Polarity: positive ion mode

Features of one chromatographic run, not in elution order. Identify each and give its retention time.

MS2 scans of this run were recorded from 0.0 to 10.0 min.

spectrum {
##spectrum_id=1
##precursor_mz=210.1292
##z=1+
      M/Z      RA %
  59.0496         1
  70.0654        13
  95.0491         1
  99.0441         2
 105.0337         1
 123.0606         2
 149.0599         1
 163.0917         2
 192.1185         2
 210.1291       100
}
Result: Likely formula C12H16FNO ([M+H]+, ion C12H17FNO+). Retention time: 2.1 min.
Peaks:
  210.1291: precursor
  192.1185: C12H15FN+ loss of H2O
  163.0917: C11H12F+ loss of CH5NO
  123.0606: C8H8F+ loss of C4H9NO
  105.0337: C7H5O+
  95.0491: C6H7O+
  70.0654: C4H8N+
  59.0496: C3H7O+
Chance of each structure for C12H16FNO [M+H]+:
  [(3S,4R)-4-(4-fluorophenyl)piperidin-3-yl]methanol, OCC1CNCCC1c1ccc(F)cc1 18%
  not listed 82%

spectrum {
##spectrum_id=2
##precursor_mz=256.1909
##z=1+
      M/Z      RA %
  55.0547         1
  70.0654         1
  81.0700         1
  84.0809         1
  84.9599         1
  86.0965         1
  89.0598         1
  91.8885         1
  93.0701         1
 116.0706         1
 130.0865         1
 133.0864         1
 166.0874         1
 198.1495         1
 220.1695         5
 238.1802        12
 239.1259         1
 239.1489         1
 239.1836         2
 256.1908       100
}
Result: Likely formula C14H25NO3 ([M+H]+, ion C14H26NO3+). Retention time: 2.2 min.
Peaks:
  256.1908: precursor
  238.1802: C14H24NO2+ loss of H2O
  220.1695: C14H22NO+ loss of 2 H2O
  198.1495: C11H20NO2+ loss of C3H6O
  130.0865: C6H12NO2+
  116.0706: C5H10NO2+
  93.0701: C7H9+
  86.0965: C5H12N+
  84.0809: C5H10N+
  81.0700: C6H9+
  70.0654: C4H8N+
  55.0547: C4H7+

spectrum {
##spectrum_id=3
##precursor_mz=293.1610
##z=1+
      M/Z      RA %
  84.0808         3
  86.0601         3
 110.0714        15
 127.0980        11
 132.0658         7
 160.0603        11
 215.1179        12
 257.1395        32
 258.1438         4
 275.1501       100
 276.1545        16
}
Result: Best formula C14H20N4O3 as [M+H]+; not identified further. Retention time: 0.7 min.
Peaks:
  275.1501: C14H19N4O2+ loss of H2O
  257.1395: C14H17N4O+ loss of 2 H2O
  215.1179: C13H15N2O+ loss of CH6N2O2
  132.0658: C5H10NO3+
  127.0980: C5H11N4+
  110.0714: C5H8N3+

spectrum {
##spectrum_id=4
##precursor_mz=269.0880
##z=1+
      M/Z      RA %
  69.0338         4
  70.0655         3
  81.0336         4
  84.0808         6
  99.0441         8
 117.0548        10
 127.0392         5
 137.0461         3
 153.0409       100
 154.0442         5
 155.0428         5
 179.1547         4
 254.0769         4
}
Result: Likely formula C10H12N4O5 ([M+H]+, ion C10H13N4O5+). Likely class: Purine nucleosides. Retention time: 0.6 min.
Peaks:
  153.0409: C5H5N4O2+
  127.0392: C6H7O3+
  117.0548: C5H9O3+
  99.0441: C5H7O2+
  84.0808: C5H10N+
  81.0336: C5H5O+

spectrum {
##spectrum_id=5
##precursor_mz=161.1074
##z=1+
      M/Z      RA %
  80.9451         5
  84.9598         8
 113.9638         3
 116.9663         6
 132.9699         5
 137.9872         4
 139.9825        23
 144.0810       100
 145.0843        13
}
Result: Likely formula C10H12N2 ([M+H]+, ion C10H13N2+). Likely class: Indoles and derivatives. Retention time: 1.5 min.
Peaks:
  144.0810: C10H10N+ loss of NH3
Chance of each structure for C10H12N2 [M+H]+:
  Tryptamine, NCCc1c[nH]c2ccccc12 38%
  1-(1H-indol-3-yl)ethanamine, CC(N)c1c[nH]c2ccccc12 3%
  not listed 59%

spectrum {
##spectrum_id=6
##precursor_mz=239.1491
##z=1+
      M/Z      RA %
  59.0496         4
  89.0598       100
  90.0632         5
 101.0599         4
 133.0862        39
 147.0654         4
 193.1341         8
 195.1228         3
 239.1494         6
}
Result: Ion formula C10H23O6+; adduct and structure open. Likely class: Organooxygen compounds. May be an in-source fragment. Retention time: 0.9 min.
Peaks:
  239.1494: precursor
  133.0862: C6H13O3+
  89.0598: C4H9O2+
  59.0496: C3H7O+

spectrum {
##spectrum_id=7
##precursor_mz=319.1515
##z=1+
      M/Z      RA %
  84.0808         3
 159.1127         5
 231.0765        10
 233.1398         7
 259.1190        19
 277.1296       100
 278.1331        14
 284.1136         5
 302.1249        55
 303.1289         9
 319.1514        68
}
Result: Best ion formula, uncertain: C14H19N6O3+. Retention time: 2.0 min.
Peaks:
  319.1514: precursor
  302.1249: C14H16N5O3+ loss of NH3
  284.1136: C14H14N5O2+ loss of H2O + NH3
  277.1296: C13H17N4O3+ loss of CH2N2
  259.1190: C13H15N4O2+ loss of CH4N2O
  233.1398: C12H17N4O+ loss of C2H2N2O2
  231.0765: C12H11N2O3+ loss of C2H8N4
  159.1127: C7H15N2O2+

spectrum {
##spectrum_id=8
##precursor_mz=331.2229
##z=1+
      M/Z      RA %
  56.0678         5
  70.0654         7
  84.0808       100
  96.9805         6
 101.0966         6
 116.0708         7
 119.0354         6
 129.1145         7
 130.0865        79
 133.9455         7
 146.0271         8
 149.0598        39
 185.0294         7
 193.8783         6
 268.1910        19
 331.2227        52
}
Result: Likely formula C16H30N2O5 ([M+H]+, ion C16H31N2O5+). Likely class: Carboxylic acids and derivatives. Retention time: 1.4 min.
Peaks:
  331.2227: precursor
  268.1910: C15H26NO3+ loss of CH5NO2
  149.0598: C9H9O2+
  130.0865: C6H12NO2+
  116.0708: C5H10NO2+
  101.0966: C6H13O+
  84.0808: C5H10N+
  70.0654: C4H8N+
Chance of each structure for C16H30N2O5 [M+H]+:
  NC(CCCCNC(=O)CCCCCCCCC(=O)O)C(=O)O (in silico) 12%
  NCCCCC(NC(=O)CCCCCCCCC(=O)O)C(=O)O (in silico) 7%
  not listed 81%

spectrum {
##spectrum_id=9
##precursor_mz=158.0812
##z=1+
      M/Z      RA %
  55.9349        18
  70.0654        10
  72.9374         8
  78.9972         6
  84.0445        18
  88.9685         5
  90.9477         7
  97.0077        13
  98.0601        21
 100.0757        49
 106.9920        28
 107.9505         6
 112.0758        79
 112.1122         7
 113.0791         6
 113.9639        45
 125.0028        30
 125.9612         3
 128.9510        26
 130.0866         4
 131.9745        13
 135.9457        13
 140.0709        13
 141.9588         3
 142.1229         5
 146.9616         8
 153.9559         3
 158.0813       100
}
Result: Likely formula C7H11NO3 ([M+H]+, ion C7H12NO3+). Retention time: 0.6 min.
Peaks:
  158.0813: precursor
  140.0709: C7H10NO2+ loss of H2O
  130.0866: C6H12NO2+ loss of CO
  112.0758: C6H10NO+ loss of CH2O2
  100.0757: C5H10NO+ loss of C2H2O2
  98.0601: C5H8NO+ loss of C2H4O2
  84.0445: C4H6NO+ loss of C3H6O2
  70.0654: C4H8N+ loss of C3H4O3

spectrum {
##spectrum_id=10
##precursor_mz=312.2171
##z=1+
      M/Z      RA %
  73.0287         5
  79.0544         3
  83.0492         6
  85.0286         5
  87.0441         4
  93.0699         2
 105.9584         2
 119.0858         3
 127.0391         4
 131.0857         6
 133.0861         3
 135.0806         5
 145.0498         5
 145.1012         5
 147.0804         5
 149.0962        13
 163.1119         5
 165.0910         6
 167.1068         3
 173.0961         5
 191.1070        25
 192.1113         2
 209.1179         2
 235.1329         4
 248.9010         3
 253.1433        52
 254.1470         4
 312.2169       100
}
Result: Likely formula C17H30NO4 ([M]+, ion C17H30NO4+). Retention time: 1.8 min.
Peaks:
  312.2169: precursor
  253.1433: C14H21O4+ loss of C3H9N
  235.1329: C14H19O3+ loss of C3H11NO
  209.1179: C12H17O3+
  167.1068: C10H15O2+
  165.0910: C10H13O2+
  163.1119: C11H15O+
  149.0962: C10H13O+
  147.0804: C10H11O+
  145.1012: C11H13+
  145.0498: C6H9O4+
  135.0806: C9H11O+
  131.0857: C10H11+
  127.0391: C6H7O3+
  119.0858: C9H11+
  93.0699: C7H9+
  87.0441: C4H7O2+
  85.0286: C4H5O2+
  83.0492: C5H7O+
  79.0544: C6H7+
  73.0287: C3H5O2+
Chance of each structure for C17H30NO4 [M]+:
  C[N+](C)(C)CCOC(=O)CC1CCC(=O)C1CC=CCCO (in silico) 11%
  not listed 89%

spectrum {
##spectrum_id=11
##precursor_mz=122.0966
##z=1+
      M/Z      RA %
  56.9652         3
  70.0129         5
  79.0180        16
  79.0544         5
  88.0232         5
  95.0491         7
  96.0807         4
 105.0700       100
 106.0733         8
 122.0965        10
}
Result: Ion formula C8H12N+; adduct and structure open. Retention time: 0.7 min.
Peaks:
  122.0965: precursor
  105.0700: C8H9+ loss of NH3
  96.0807: C6H10N+ loss of C2H2
  79.0544: C6H7+ loss of C2H5N

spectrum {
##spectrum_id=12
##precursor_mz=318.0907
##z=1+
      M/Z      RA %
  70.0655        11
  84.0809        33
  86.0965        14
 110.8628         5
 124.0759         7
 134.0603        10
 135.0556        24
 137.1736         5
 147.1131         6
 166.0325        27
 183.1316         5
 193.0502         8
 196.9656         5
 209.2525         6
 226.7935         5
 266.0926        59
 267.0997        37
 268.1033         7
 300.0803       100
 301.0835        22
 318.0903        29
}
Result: Level 4: C15H15N3O3S | [M+H]+. Retention time: 1.1 min.
Peaks:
  318.0903: precursor
  300.0803: C15H14N3O2S+ loss of H2O
  267.0997: C15H13N3O2+•
  266.0926: C15H12N3O2+ loss of H4OS
  166.0325: C8H8NOS+
  135.0556: C7H7N2O+
  134.0603: C8H8NO+
  124.0759: C7H10NO+
  84.0809: C5H10N+
  70.0655: C4H8N+

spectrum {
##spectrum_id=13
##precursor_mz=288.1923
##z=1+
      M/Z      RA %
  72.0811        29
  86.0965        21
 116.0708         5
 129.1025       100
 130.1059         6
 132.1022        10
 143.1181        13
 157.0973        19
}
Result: Level 3: related to the [M+H]+ ion of ValylIsoleucine, CCC(C)C(NC(=O)C(N)C(C)C)C(=O)O, with +C2H3NO (+57.0215 Da). Likely C13H25N3O4, observed as [M+H]+. The link is tentative. Retention time: 2.1 min.
Peaks:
  143.1181: C7H15N2O+
  132.1022: C6H14NO2+
  129.1025: C6H13N2O+
  116.0708: C5H10NO2+
  86.0965: C5H12N+
  72.0811: C4H10N+

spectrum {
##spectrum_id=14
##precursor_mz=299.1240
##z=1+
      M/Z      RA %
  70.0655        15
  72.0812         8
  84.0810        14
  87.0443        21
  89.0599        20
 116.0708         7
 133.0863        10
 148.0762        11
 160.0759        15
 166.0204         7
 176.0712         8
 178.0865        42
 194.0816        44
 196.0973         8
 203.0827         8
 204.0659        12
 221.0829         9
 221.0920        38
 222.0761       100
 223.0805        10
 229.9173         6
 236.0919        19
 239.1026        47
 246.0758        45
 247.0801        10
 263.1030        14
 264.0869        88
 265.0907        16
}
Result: Ion formula C13H19N2O6+; adduct and structure open. Retention time: 0.9 min.
Peaks:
  264.0869: C13H14NO5+ loss of H2O + NH3
  263.1030: C13H15N2O4+ loss of 2 H2O
  246.0758: C13H12NO4+ loss of 2 H2O + NH3
  239.1026: C11H15N2O4+ loss of C2H4O2
  236.0919: C12H14NO4+ loss of CH5NO2
  222.0761: C11H12NO4+ loss of C2H7NO2
  221.0920: C11H13N2O3+ loss of C2H6O3
  204.0659: C11H10NO3+ loss of C2H9NO3
  203.0827: C11H11N2O2+ loss of C2H8O4
  196.0973: C10H14NO3+
  194.0816: C10H12NO3+
  178.0865: C10H12NO2+
  176.0712: C10H10NO2+
  160.0759: C10H10NO+
  148.0762: C9H10NO+
  133.0863: C6H13O3+
  116.0708: C5H10NO2+
  89.0599: C4H9O2+
  87.0443: C4H7O2+
  84.0810: C5H10N+
  72.0812: C4H10N+
  70.0655: C4H8N+

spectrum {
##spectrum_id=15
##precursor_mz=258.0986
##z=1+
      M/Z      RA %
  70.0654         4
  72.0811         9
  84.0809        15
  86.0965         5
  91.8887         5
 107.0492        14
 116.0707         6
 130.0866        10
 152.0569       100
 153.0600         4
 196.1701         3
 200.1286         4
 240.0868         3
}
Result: Likely formula C12H11N5O2 ([M+H]+, ion C12H12N5O2+). Retention time: 0.9 min.
Peaks:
  152.0569: C5H6N5O+
  107.0492: C7H7O+
  70.0654: C4H8N+

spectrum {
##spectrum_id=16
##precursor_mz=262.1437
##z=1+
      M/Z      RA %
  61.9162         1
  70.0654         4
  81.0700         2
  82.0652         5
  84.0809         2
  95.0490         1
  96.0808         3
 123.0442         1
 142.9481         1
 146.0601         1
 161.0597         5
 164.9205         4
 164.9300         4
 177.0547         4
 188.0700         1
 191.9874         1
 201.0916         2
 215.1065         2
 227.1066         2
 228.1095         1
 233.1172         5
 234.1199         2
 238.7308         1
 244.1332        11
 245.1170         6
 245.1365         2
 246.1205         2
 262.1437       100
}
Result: Ion formula C15H20NO3+; adduct and structure open. Retention time: 1.4 min.
Peaks:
  262.1437: precursor
  245.1170: C15H17O3+ loss of NH3
  244.1332: C15H18NO2+ loss of H2O
  233.1172: C14H17O3+ loss of CH3N
  227.1066: C15H15O2+ loss of H2O + NH3
  215.1065: C14H15O2+ loss of CH5NO
  201.0916: C13H13O2+ loss of C2H7NO
  188.0700: C11H10NO2+ loss of C4H10O
  177.0547: C10H9O3+ loss of C5H11N
  161.0597: C10H9O2+
  146.0601: C9H8NO+
  123.0442: C7H7O2+
  96.0808: C6H10N+
  95.0490: C6H7O+
  84.0809: C5H10N+
  82.0652: C5H8N+
  81.0700: C6H9+
  70.0654: C4H8N+

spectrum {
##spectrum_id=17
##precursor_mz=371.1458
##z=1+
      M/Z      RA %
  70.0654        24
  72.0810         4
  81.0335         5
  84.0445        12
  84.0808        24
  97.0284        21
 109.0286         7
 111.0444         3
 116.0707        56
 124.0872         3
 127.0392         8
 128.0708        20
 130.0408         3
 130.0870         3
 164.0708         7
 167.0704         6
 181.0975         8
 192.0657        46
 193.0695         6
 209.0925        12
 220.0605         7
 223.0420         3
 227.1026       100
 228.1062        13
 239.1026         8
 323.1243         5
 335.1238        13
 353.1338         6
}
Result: Ion formula C16H23N2O8+; adduct and structure open. Likely class: Carboxylic acids and derivatives. Retention time: 0.6 min.
Peaks:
  353.1338: C16H21N2O7+ loss of H2O
  335.1238: C16H19N2O6+ loss of 2 H2O
  323.1243: C15H19N2O6+ loss of CH4O2
  239.1026: C11H15N2O4+
  227.1026: C10H15N2O4+
  220.0605: C11H10NO4+
  209.0925: C10H13N2O3+
  192.0657: C10H10NO3+
  181.0975: C9H13N2O2+
  167.0704: C9H11O3+
  164.0708: C9H10NO2+
  128.0708: C6H10NO2+
  127.0392: C6H7O3+
  116.0707: C5H10NO2+
  109.0286: C6H5O2+
  97.0284: C5H5O2+
  84.0808: C5H10N+
  84.0445: C4H6NO+
  81.0335: C5H5O+
  70.0654: C4H8N+

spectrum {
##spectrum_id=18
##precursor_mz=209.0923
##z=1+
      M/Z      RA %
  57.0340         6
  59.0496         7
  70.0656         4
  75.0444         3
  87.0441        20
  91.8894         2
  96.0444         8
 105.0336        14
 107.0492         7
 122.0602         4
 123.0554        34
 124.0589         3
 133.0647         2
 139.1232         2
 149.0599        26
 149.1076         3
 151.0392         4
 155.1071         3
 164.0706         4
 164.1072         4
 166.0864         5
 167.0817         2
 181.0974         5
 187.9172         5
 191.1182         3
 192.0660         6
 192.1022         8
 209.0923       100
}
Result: Ion formula C10H13N2O3+; adduct and structure open. Retention time: 1.0 min.
Peaks:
  209.0923: precursor
  192.0660: C10H10NO3+ loss of NH3
  181.0974: C9H13N2O2+ loss of CO
  167.0817: C8H11N2O2+ loss of C2H2O
  166.0864: C9H12NO2+ loss of HNCO
  164.0706: C9H10NO2+ loss of CH3NO
  151.0392: C8H7O3+ loss of C2H6N2
  149.0599: C9H9O2+ loss of CH4N2O
  133.0647: C9H9O+ loss of CH4N2O2
  123.0554: C6H7N2O+ loss of C4H6O2
  122.0602: C7H8NO+ loss of C3H5NO2
  107.0492: C7H7O+
  105.0336: C7H5O+
  96.0444: C5H6NO+
  87.0441: C4H7O2+
  75.0444: C3H7O2+
  70.0656: C4H8N+
  59.0496: C3H7O+
  57.0340: C3H5O+

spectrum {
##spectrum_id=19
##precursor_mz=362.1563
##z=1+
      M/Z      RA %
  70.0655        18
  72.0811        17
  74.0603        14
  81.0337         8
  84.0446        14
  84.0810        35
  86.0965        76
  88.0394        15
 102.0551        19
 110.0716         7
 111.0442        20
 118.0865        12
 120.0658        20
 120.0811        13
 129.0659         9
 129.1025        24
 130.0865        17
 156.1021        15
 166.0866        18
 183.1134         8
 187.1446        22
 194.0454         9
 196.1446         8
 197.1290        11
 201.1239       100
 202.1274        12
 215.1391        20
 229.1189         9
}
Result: Likely formula C14H23N3O8 ([M+H]+, ion C14H24N3O8+). Retention time: 0.5 min.
Peaks:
  229.1189: C10H17N2O4+
  215.1391: C10H19N2O3+
  201.1239: C9H17N2O3+
  197.1290: C10H17N2O2+
  196.1446: C10H18N3O+
  194.0454: C9H8NO4+
  187.1446: C9H19N2O2+
  183.1134: C9H15N2O2+
  166.0866: C9H12NO2+
  156.1021: C8H14NO2+
  130.0865: C6H12NO2+
  129.1025: C6H13N2O+
  129.0659: C5H9N2O2+
  120.0811: C8H10N+
  120.0658: C4H10NO3+
  118.0865: C5H12NO2+
  111.0442: C6H7O2+
  110.0716: C5H8N3+
  102.0551: C4H8NO2+
  88.0394: C3H6NO2+
  86.0965: C5H12N+
  84.0810: C5H10N+
  84.0446: C4H6NO+
  81.0337: C5H5O+
  74.0603: C3H8NO+
  72.0811: C4H10N+
  70.0655: C4H8N+

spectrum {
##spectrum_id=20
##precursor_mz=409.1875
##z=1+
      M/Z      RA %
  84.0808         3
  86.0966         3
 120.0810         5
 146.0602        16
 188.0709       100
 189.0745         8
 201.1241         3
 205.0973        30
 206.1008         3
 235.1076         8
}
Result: Ion formula C22H25N4O4+; adduct and structure open. Likely class: Indoles and derivatives. Retention time: 1.0 min.
Peaks:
  235.1076: C12H15N2O3+
  205.0973: C11H13N2O2+
  188.0709: C11H10NO2+
  146.0602: C9H8NO+
  120.0810: C8H10N+
Chance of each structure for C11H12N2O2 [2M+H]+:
  Tryptophan, NC(Cc1c[nH]c2ccccc12)C(=O)O 30%
  not listed 70%
